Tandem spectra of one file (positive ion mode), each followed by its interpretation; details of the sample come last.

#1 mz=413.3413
191.1068, 100% = C12H15O2+
173.0965, 52% = C12H13O+
413.3425, 45% = precursor
395.3313, 44% = C28H43O+
175.1121, 27% = C12H15O+
215.1432, 8% = C15H19O+
187.1114, 7% = C13H15O+
201.1282, 7% = C14H17O+
318.0103, 7%
229.1595, 6% = C16H21O+
317.9773, 6%
241.1586, 6% = C17H21O+
227.1440, 5% = C16H19O+
145.1011, 5% = C11H13+
Likely formula C28H44O2 ([M+H]+, ion C28H45O2+). Likely class: Steroids and steroid derivatives. Estimated probability 0.96. It comes off at 11.9 min.
Chance of each structure for C28H44O2 [M+H]+: CC(C)C(C)CCC(C)C1CCC2C3=C(CCC21C)C1(C)CCC(O)CC1=CC3=O (in silico): 0.20; not listed: 0.80

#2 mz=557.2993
313.2739, 100% = C19H37O3+
239.2371, 26% = C16H31O+
95.0856, 24% = C7H11+
85.1014, 13% = C6H13+
109.1015, 13% = C8H13+
81.0700, 12% = C6H9+
83.0857, 12% = C6H11+
97.1014, 10% = C7H13+
123.1167, 9% = C9H15+
257.2483, 8% = C16H33O2+
137.1328, 4% = C10H17+
111.1169, 3%
125.1326, 3%
75.0444, 3%
Likely formula C25H48O11S ([M+H]+, ion C25H49O11S+). Estimated probability 0.95. It comes off at 14.4 min.

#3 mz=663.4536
495.2661, 100% = C30H40O4P+
439.2037, 65% = C26H32O4P+
551.3290, 57% = C34H48O4P+
383.1404, 45% = C22H24O4P+
607.3924, 34% = C38H56O4P+
327.0778, 24%
318.0299, 4%
495.1919, 4%
318.0692, 4%
398.1557, 3%
76.0805, 3%
584.4670, 2%
97.9768, 2%
Neutral formula C42H63O4P ([M+H]+); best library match Tris(2,4-di-tert-butylphenyl)phosphate, SMILES CC(C)(C)c1ccc(OP(=O)(Oc2ccc(C(C)(C)C)cc2C(C)(C)C)Oc2ccc(C(C)(C)C)cc2C(C)(C)C)c(C(C)(C)C)c1. No standard was run, so an isomer is possible. Class: Organic acids and derivatives / Organic phosphoric acids and derivatives. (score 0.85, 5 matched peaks). It comes off at 13.4 min.

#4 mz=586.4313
313.2739, 100% = C19H37O3+
519.3689, 72% = C31H51O6+
225.1123, 65% = C12H17O4+
281.1384, 53% = C15H21O5+
161.0963, 49% = C11H13O+
189.0913, 48% = C12H13O2+
551.3948, 43% = C32H55O7+
109.0284, 22% = C6H5O2+
207.1008, 22% = C12H15O3+
133.1013, 18% = C10H13+
95.0859, 17% = C7H11+
171.0811, 15% = C12H11O+
537.3796, 15% = C31H53O7+
81.0703, 13% = C6H9+
Likely formula C32H56O8 ([M+NH4]+, ion C32H60NO8+). Likely class: Glycerolipids. Estimated probability 0.99. It comes off at 11.7 min.

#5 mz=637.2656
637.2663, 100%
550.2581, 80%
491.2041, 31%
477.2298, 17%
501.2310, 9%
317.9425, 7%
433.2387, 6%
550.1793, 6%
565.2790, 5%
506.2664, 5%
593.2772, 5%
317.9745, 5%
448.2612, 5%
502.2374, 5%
No annotation. It comes off at 11.5 min.

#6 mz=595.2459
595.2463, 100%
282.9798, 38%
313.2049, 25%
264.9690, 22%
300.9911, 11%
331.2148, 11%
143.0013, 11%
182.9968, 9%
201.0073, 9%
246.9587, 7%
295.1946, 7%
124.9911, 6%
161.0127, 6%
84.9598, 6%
Not annotated. It comes off at 14.4 min.

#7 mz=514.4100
311.2582, 100% = C19H35O3+
479.3738, 81% = C29H51O5+
243.1591, 58% = C13H23O4+
123.1168, 44% = C9H15+
81.0701, 28% = C6H9+
187.1335, 26% = C10H19O3+
133.1014, 17% = C10H13+
95.0856, 16% = C7H11+
93.0701, 11% = C7H9+
83.0857, 11% = C6H11+
109.1011, 11% = C8H13+
121.1010, 9%
97.1014, 9% = C7H13+
107.0855, 8% = C8H11+
The ion is C29H56NO6+. Likely class: Glycerolipids. Estimated probability 0.99. It comes off at 11.4 min.

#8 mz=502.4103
109.1013, 100% = C8H13+
313.2741, 76% = C19H37O3+
467.3742, 74% = C28H51O5+
229.1441, 30% = C12H21O4+
95.0857, 23% = C7H11+
299.2595, 21%
81.0701, 20% = C6H9+
173.1177, 16% = C9H17O3+
263.2370, 14% = C18H31O+
83.0858, 13% = C6H11+
155.1062, 12% = C9H15O2+
281.2484, 12% = C18H33O2+
97.1012, 12% = C7H13+
245.2264, 9% = C18H29+
Ion formula probably C28H56NO6+. It comes off at 11.6 min.

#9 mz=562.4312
527.3942, 100% = C30H55O7+
313.2739, 87% = C19H37O3+
289.1649, 54% = C14H25O6+
173.1174, 53% = C9H17O3+
109.1013, 42% = C8H13+
155.1068, 37% = C9H15O2+
95.0857, 26% = C7H11+
137.0961, 25% = C9H13O+
119.0855, 25% = C9H11+
81.0700, 14% = C6H9+
183.1019, 13% = C10H15O3+
165.0914, 12% = C10H13O2+
83.0856, 11% = C6H11+
85.1015, 10% = C6H13+
Likely formula C30H56O8 ([M+NH4]+, ion C30H60NO8+). Estimated probability 1.00. It comes off at 11.5 min.

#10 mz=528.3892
493.3523, 100% = C29H49O6+
309.2426, 93% = C19H33O3+
259.1543, 89% = C13H23O5+
125.0961, 56% = C8H13O+
97.1013, 40% = C7H13+
203.1277, 35% = C10H19O4+
95.0856, 26% = C7H11+
81.0700, 25% = C6H9+
107.0855, 25% = C8H11+
227.1275, 20% = C12H19O4+
109.1012, 19% = C8H13+
189.1123, 15% = C9H17O4+
217.1949, 14% = C16H25+
133.1015, 13% = C10H13+
Likely formula C29H50O7 ([M+NH4]+, ion C29H54NO7+). Estimated probability 0.99. It comes off at 11.3 min.
Chance of each structure for C29H50O7 [M+NH4]+: CCCC=CCC=CCCCCCCCC(=O)OC(CO)COC(=O)CCCCCCCC(=O)OC (in silico): 0.10; CCCC=CCC=CCCCCCCCC(=O)OCC(CO)OC(=O)CCCCCCCC(=O)OC (in silico): 0.03; not listed: 0.87

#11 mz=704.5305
510.4882, 100% = C32H64NO3+
266.2844, 26% = C18H36N+
284.2952, 24% = C18H38NO+
528.4988, 24% = C32H66NO4+
244.2275, 10% = C14H30NO2+
95.0856, 7% = C7H11+
492.4774, 7% = C32H62NO2+
81.0700, 7% = C6H9+
97.1014, 4% = C7H13+
109.1013, 3%
254.2850, 3%
83.0857, 3%
686.5242, 2%
111.1169, 2%
Likely formula C38H73NO10 ([M+H]+, ion C38H74NO10+). Likely class: Sphingolipids. Estimated probability 0.99. It comes off at 13.0 min.
Chance of each structure for C38H73NO10 [M+H]+: Alpha-Galactouronosylceramide II, CCCCCCCCCCCCCCCC(O)C(COC1OC(C(=O)O)C(O)C(O)C1O)NC(=O)C(O)CCCCCCCCCCCC: 0.52; not listed: 0.48

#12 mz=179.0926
137.0822, 100% = C6H9N4+
95.0605, 29% = C5H7N2+
179.0934, 27% = precursor
138.1025, 13%
97.0397, 12% = C4H5N2O+
136.0871, 10% = C7H10N3+
162.1032, 10%
162.0861, 8%
97.0762, 8% = C5H9N2+
122.0714, 8% = C6H8N3+
138.0863, 7%
111.0916, 6% = C6H11N2+
120.0558, 6% = C6H6N3+
110.0712, 6% = C5H8N3+
The ion is C8H11N4O+. Estimated probability 0.96. It comes off at 14.2 min.

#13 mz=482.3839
170.1177, 100% = C9H16NO2+
482.3840, 28% = precursor
107.0856, 26% = C8H11+
125.0962, 23% = C8H13O+
97.1013, 17% = C7H13+
135.0806, 16% = C9H11O+
153.0912, 15% = C9H13O2+
124.1122, 13% = C8H14N+
95.0856, 10% = C7H11+
152.1070, 9% = C9H14NO+
89.0598, 9%
109.1013, 8% = C8H13+
142.1229, 8% = C8H16NO+
79.0545, 8% = C6H7+
The ion is C28H52NO5+. Another ion of the same compound would help confirm this. Estimated probability 0.94. It comes off at 11.2 min.

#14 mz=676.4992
482.4572, 100% = C30H60NO3+
284.2951, 27% = C18H38NO+
266.2845, 25% = C18H36N+
500.4680, 24% = C30H62NO4+
216.1960, 13% = C12H26NO2+
95.0857, 7% = C7H11+
464.4473, 6% = C30H58NO2+
81.0701, 6% = C6H9+
97.1012, 4% = C7H13+
83.0857, 4% = C6H11+
254.2842, 4%
109.1014, 4%
658.4875, 3%
123.1172, 2%
Likely formula C36H69NO10 ([M+H]+, ion C36H70NO10+). Estimated probability 0.96. It comes off at 12.1 min.
Chance of each structure for C36H69NO10 [M+H]+: CCCCCCCCCCCCCCCC(O)C(COC1OC(C(=O)O)C(O)C(O)C1O)NC(=O)C(O)CCCCCCCCCC (in silico): 0.19; not listed: 0.81

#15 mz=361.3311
85.1013, 100% = C6H13+
117.0913, 11% = C6H13O2+
97.1015, 8% = C7H13+
91.8878, 7%
142.1223, 5%
Likely formula C21H44O4 ([M+H]+, ion C21H45O4+). Estimated probability 0.77. It comes off at 11.5 min.
Chance of each structure for C21H44O4 [M+H]+: 1-[1-(1-dodecoxypropan-2-yloxy)propan-2-yloxy]propan-2-ol, CCCCCCCCCCCCOCC(C)OCC(C)OCC(C)O: 0.13; 2-[2-(2-pentadecoxyethoxy)ethoxy]ethanol, CCCCCCCCCCCCCCCOCCOCCOCCO: 0.07; 2-[2-(2-dodecoxypropoxy)propoxy]propan-1-ol, CCCCCCCCCCCCOC(C)COC(C)COC(C)CO: 0.04; not listed: 0.76

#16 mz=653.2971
653.2979, 100% = precursor
579.2607, 99% = C34H35N4O5+
535.2710, 45%
503.2438, 40%
465.2291, 28% = C29H29N4O2+
594.2823, 23%
621.2717, 22% = C36H37N4O6+
480.2538, 11% = C32H34NO3+
479.2428, 7% = C29H35O6+
593.2811, 7%
561.2511, 7% = C34H33N4O4+
420.2324, 3%
318.0126, 3%
421.2415, 3%
Likely formula C37H40N4O7 ([M+H]+, ion C37H41N4O7+). Likely class: Tetrapyrroles and derivatives. Estimated probability 0.96. It comes off at 11.9 min.
Chance of each structure for C37H40N4O7 [M+H]+: C=Cc1c(C)c2cc3nc(c4c5nc(cc6[nH]c(cc1[nH]2)c(C)c6CC)C(C)=C5C(=O)OC4(OC)C(=O)OC)C(CCC(=O)OC)C3C: 0.30; C=Cc1c2[nH]c(c1C)C=C1N=C(C(=C(O)C(=O)OC)C3=NC(=CC4=NC(=C2)C(C)=C4CC)C(C)=C3C(=O)OC)C(CCC(=O)OC)C1C: 0.24; CCC1=C(C=O)c2cc3[nH]c(cc4nc(c5c6[nH]c(cc1n2)c(C)c6C(=O)C5(OC)C(=O)OC)C(CCC(=O)OC)C4C)c(C)c3CC (in silico): 0.03; not listed: 0.43

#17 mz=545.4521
170.1176, 100% = C9H16NO2+
482.3836, 80% = C28H52NO5+
313.2737, 67% = C19H37O3+
244.1544, 21% = C12H22NO4+
107.0856, 20% = C8H11+
97.1014, 14% = C7H13+
125.0959, 14% = C8H13O+
153.0906, 11% = C9H13O2+
81.0703, 11% = C6H9+
95.0857, 10% = C7H11+
135.0808, 10% = C9H11O+
109.1015, 7% = C8H13+
345.8430, 6%
515.6938, 6%
Likely formula C30H57NO6 ([M+NH4]+, ion C30H61N2O6+). Likely class: Glycerolipids. Estimated probability 0.96. It comes off at 11.2 min.
Chance of each structure for C30H57NO6 [M+NH4]+: CCCCCCCCCCCCCCCCCC(=O)OC(CO)COC(=O)CCCCCCCC(N)=O (in silico): 0.09; CCCCCCCCCCCCCCCCCC(=O)OCC(CO)OC(=O)CCCCCCCC(N)=O (in silico): 0.06; not listed: 0.85

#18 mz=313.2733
313.2737, 100% = precursor
95.0856, 21% = C7H11+
85.1012, 17% = C6H13+
81.0701, 15% = C6H9+
109.1012, 14% = C8H13+
83.0857, 9% = C6H11+
97.1012, 7% = C7H13+
123.1170, 5% = C9H15+
85.0967, 3%
The ion is C19H37O3+. Estimated probability 1.00. It comes off at 11.9 min.

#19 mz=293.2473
95.0856, 100% = C7H11+
81.0701, 91% = C6H9+
109.1012, 36% = C8H13+
293.2467, 35% = precursor
123.1169, 30% = C9H15+
137.1327, 19% = C10H17+
173.1325, 15%
243.2109, 15% = C18H27+
107.0854, 14% = C8H11+
121.1012, 13%
159.1166, 10% = C12H15+
261.2216, 9% = C18H29O+
151.1488, 9% = C11H19+
149.1329, 9% = C11H17+
The ion is C19H33O2+. Estimated probability 1.00. It comes off at 11.2 min.

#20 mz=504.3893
469.3526, 100% = C27H49O6+
313.2739, 99% = C19H37O3+
143.0704, 54% = C7H11O3+
111.0805, 35% = C7H11O+
231.1228, 28% = C11H19O5+
95.0857, 14% = C7H11+
125.0599, 12% = C7H9O2+
81.0700, 10% = C6H9+
175.0968, 10% = C8H15O4+
199.0966, 10% = C10H15O4+
157.0862, 9% = C8H13O3+
85.1015, 8% = C6H13+
109.1013, 7% = C8H13+
79.0545, 7% = C6H7+
Likely formula C27H50O7 ([M+NH4]+, ion C27H54NO7+). Likely class: Glycerolipids. Estimated probability 1.00. It comes off at 11.6 min.

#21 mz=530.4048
311.2582, 100% = C19H35O3+
495.3681, 67% = C29H51O6+
259.1542, 62% = C13H23O5+
125.0962, 36% = C8H13O+
97.1012, 30% = C7H13+
203.1278, 25% = C10H19O4+
227.1282, 15% = C12H19O4+
107.0855, 14% = C8H11+
189.1121, 12% = C9H17O4+
81.0701, 12% = C6H9+
83.0858, 11% = C6H11+
153.0910, 10% = C9H13O2+
95.0857, 9% = C7H11+
121.1014, 8%
Likely formula C29H52O7 ([M+NH4]+, ion C29H56NO7+). Likely class: Glycerolipids. Estimated probability 1.00. It comes off at 11.5 min.

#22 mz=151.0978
151.0979, 100% = precursor
111.0792, 73%
110.0714, 58% = C5H8N3+
134.0714, 34% = C7H8N3+
81.0450, 21% = C4H5N2+
124.0871, 15% = C6H10N3+
93.0448, 12% = C5H5N2+
83.0606, 11% = C4H7N2+
122.0714, 10% = C6H8N3+
109.0761, 8% = C6H9N2+
111.0553, 4%
84.0558, 3% = C3H6N3+
95.0605, 2%
107.0604, 2%
The ion is C7H11N4+. Estimated probability 0.99. It comes off at 13.9 min.

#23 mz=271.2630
271.2633, 100% = precursor
103.0755, 29% = C5H11O2+
117.0912, 16% = C6H13O2+
95.0855, 10% = C7H11+
97.1011, 10% = C7H13+
83.0857, 10% = C6H11+
85.1014, 9% = C6H13+
89.0598, 5%
135.1169, 5% = C10H15+
81.0703, 5% = C6H9+
149.1329, 5% = C11H17+
109.1014, 5% = C8H13+
131.1068, 5% = C7H15O2+
97.0650, 4% = C6H9O+
Likely formula C17H34O2 ([M+H]+, ion C17H35O2+). Estimated probability 1.00. It comes off at 12.2 min.

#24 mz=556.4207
313.2740, 100% = C19H37O3+
521.3834, 99% = C31H53O6+
227.1279, 95% = C12H19O4+
163.1117, 62% = C11H15O+
283.1545, 31% = C15H23O5+
135.1170, 30% = C10H15+
145.1012, 23% = C11H13+
95.0856, 22% = C7H11+
81.0702, 21% = C6H9+
121.1011, 16%
109.1012, 14% = C8H13+
337.2749, 12% = C21H37O3+
181.1220, 12% = C11H17O2+
107.0855, 12% = C8H11+
Likely formula C31H54O7 ([M+NH4]+, ion C31H58NO7+). Likely class: Glycerolipids. Estimated probability 0.97. It comes off at 11.6 min.

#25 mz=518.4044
159.0653, 100% = C7H11O4+
313.2738, 65% = C19H37O3+
227.1280, 42% = C12H19O4+
245.1386, 41% = C12H21O5+
381.3001, 40%
483.3679, 36% = C28H51O6+
189.1122, 18% = C9H17O4+
125.0962, 17% = C8H13O+
97.1013, 15% = C7H13+
95.0856, 9% = C7H11+
171.1017, 8% = C9H15O3+
83.0857, 7% = C6H11+
81.0701, 7% = C6H9+
109.1013, 5% = C8H13+
Likely formula C28H52O7 ([M+NH4]+, ion C28H56NO7+). Estimated probability 0.97. It comes off at 11.4 min.

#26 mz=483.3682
483.3685, 100% = precursor
97.1013, 82% = C7H13+
125.0962, 82% = C8H13O+
189.1121, 48% = C9H17O4+
83.0857, 35% = C6H11+
227.1279, 33% = C12H19O4+
95.0856, 30% = C7H11+
81.0701, 26% = C6H9+
171.1017, 21% = C9H15O3+
109.1015, 21% = C8H13+
107.0856, 19% = C8H11+
85.1015, 14% = C6H13+
79.0545, 10% = C6H7+
123.1168, 9% = C9H15+
Ion formula probably C28H51O6+. Another ion of the same compound would help confirm this. Estimated probability 0.82. It comes off at 11.4 min.

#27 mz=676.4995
482.4571, 100% = C30H60NO3+
284.2950, 26% = C18H38NO+
500.4675, 26% = C30H62NO4+
266.2845, 24% = C18H36N+
216.1961, 14% = C12H26NO2+
95.0857, 7% = C7H11+
464.4466, 7% = C30H58NO2+
81.0702, 6% = C6H9+
254.2844, 5% = C17H36N+
83.0858, 4% = C6H11+
97.1011, 4% = C7H13+
109.1014, 3%
658.4880, 2%
163.1482, 2%
Likely formula C36H69NO10 ([M+H]+, ion C36H70NO10+). Estimated probability 0.96. It comes off at 14.3 min.
Chance of each structure for C36H69NO10 [M+H]+: CCCCCCCCCCCCCCCC(O)C(COC1OC(C(=O)O)C(O)C(O)C1O)NC(=O)C(O)CCCCCCCCCC (in silico): 0.19; not listed: 0.81

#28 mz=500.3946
170.1176, 100% = C9H16NO2+
313.2738, 50% = C19H37O3+
482.3839, 34% = C28H52NO5+
125.0962, 20% = C8H13O+
107.0855, 18% = C8H11+
135.0805, 17% = C9H11O+
97.1012, 15% = C7H13+
153.0912, 14% = C9H13O2+
152.1070, 12% = C9H14NO+
244.1543, 10% = C12H22NO4+
142.1227, 10% = C8H16NO+
124.1122, 9% = C8H14N+
95.0856, 8% = C7H11+
83.0858, 7% = C6H11+
Likely formula C28H53NO6 ([M+H]+, ion C28H54NO6+). Likely class: Glycerolipids. Estimated probability 1.00. It comes off at 11.2 min.

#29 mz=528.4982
510.4879, 100% = C32H64NO3+
266.2843, 37% = C18H36N+
284.2949, 32% = C18H38NO+
244.2277, 13% = C14H30NO2+
95.0857, 11% = C7H11+
81.0703, 11% = C6H9+
254.2847, 7% = C17H36N+
492.4799, 6%
109.1011, 6% = C8H13+
83.0856, 6% = C6H11+
97.1012, 5% = C7H13+
317.9879, 4%
528.5006, 3% = precursor
318.0955, 3%
Likely formula C32H65NO4 ([M+H]+, ion C32H66NO4+). Estimated probability 1.00. It comes off at 14.2 min.

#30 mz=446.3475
203.1280, 100% = C10H19O4+
273.2061, 94% = C15H29O4+
125.0962, 91% = C8H13O+
121.1012, 67%
217.1435, 66% = C11H21O4+
139.1116, 59% = C9H15O+
97.1012, 54% = C7H13+
259.1912, 53% = C14H27O4+
107.0856, 43% = C8H11+
95.0855, 43% = C7H11+
81.0701, 37% = C6H9+
231.1586, 32% = C12H23O4+
153.0911, 31% = C9H13O2+
163.1477, 30% = C12H19+
Likely formula C24H44O6 ([M+NH4]+, ion C24H48NO6+). Likely class: Fatty Acyls. Estimated probability 0.97. It comes off at 11.3 min.
Chance of each structure for C24H44O6 [M+NH4]+: O=C(O)CCCCCCCCCCCCCOC(=O)CCCCCCCCC(=O)O (in silico): 0.12; not listed: 0.88

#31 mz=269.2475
219.2109, 100% = C16H27+
237.2214, 62% = C16H29O+
135.1169, 61% = C10H15+
121.1013, 52%
83.0857, 51% = C6H11+
97.1012, 49% = C7H13+
81.0701, 48% = C6H9+
149.1326, 46%
95.0856, 45% = C7H11+
107.0856, 35% = C8H11+
163.1482, 33%
109.1015, 27% = C8H13+
93.0699, 25% = C7H9+
97.0648, 25% = C6H9O+
The ion is C17H33O2+. Estimated probability 1.00. It comes off at 11.6 min.
Chance of each structure for C17H34O3 [M+H-H2O]+: methyl 7-hydroxyhexadecanoate, CCCCCCCCCC(O)CCCCCC(=O)OC: 0.07; methyl 10-hydroxyhexadecanoate, CCCCCCC(O)CCCCCCCCC(=O)OC: 0.07; methyl 8-hydroxyhexadecanoate, CCCCCCCCC(O)CCCCCCC(=O)OC: 0.06; methyl 6-hydroxyhexadecanoate, CCCCCCCCCCC(O)CCCCC(=O)OC: 0.05; methyl 9-hydroxyhexadecanoate, CCCCCCCC(O)CCCCCCCC(=O)OC: 0.03; not listed: 0.72

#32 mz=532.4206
497.3840, 100% = C29H53O6+
313.2738, 98% = C19H37O3+
125.0961, 60% = C8H13O+
259.1542, 47% = C13H23O5+
97.1013, 42% = C7H13+
203.1278, 34% = C10H19O4+
227.1279, 24% = C12H19O4+
107.0856, 18% = C8H11+
95.0856, 18% = C7H11+
83.0857, 16% = C6H11+
135.0804, 15% = C9H11O+
189.1122, 14% = C9H17O4+
81.0701, 14% = C6H9+
153.0910, 13% = C9H13O2+
Likely formula C29H54O7 ([M+NH4]+, ion C29H58NO7+). Likely class: Glycerolipids. Estimated probability 1.00. It comes off at 11.9 min.
Chance of each structure for C29H54O7 [M+NH4]+: CCCCCCCCCCCCCCCC(=O)OCC(CO)OC(=O)CCCCCCCC(=O)OC (in silico): 0.05; CCCCCCCCCCCCCCCC(=O)OC(CO)COC(=O)CCCCCCCC(=O)OC (in silico): 0.05; not listed: 0.90

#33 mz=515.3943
313.2740, 100% = C19H37O3+
125.0962, 52% = C8H13O+
497.3842, 51% = C29H53O6+
259.1542, 40% = C13H23O5+
97.1013, 35% = C7H13+
203.1279, 27% = C10H19O4+
95.0856, 18% = C7H11+
83.0857, 15% = C6H11+
189.1123, 15% = C9H17O4+
107.0856, 12% = C8H11+
227.1285, 11% = C12H19O4+
135.0804, 11% = C9H11O+
153.0909, 9% = C9H13O2+
85.1013, 9% = C6H13+
Likely formula C29H54O7 ([M+H]+, ion C29H55O7+). Likely class: Glycerolipids. Estimated probability 0.99. It comes off at 11.9 min.
Chance of each structure for C29H54O7 [M+H]+: CCCCCCCCCCCCCCCC(=O)OCC(CO)OC(=O)CCCCCCCC(=O)OC (in silico): 0.06; CCCCCCCCCCCCCCCC(=O)OC(CO)COC(=O)CCCCCCCC(=O)OC (in silico): 0.05; not listed: 0.89

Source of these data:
MS platform: Q Exactive
Study design: Dissolved organic matter samples were analysed by LC-MS/MS as part of an inter-laboratory comparison. Sample types appear to be A, M and mixtures of A with M at different proportions, with triplicate runs.
Preparation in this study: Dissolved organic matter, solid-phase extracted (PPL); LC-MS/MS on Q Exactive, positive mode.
Material: dissolved organic matter
Method: Q Exactive, positive mode, MS2
Study: DOM Interlab-LCMS Lab1
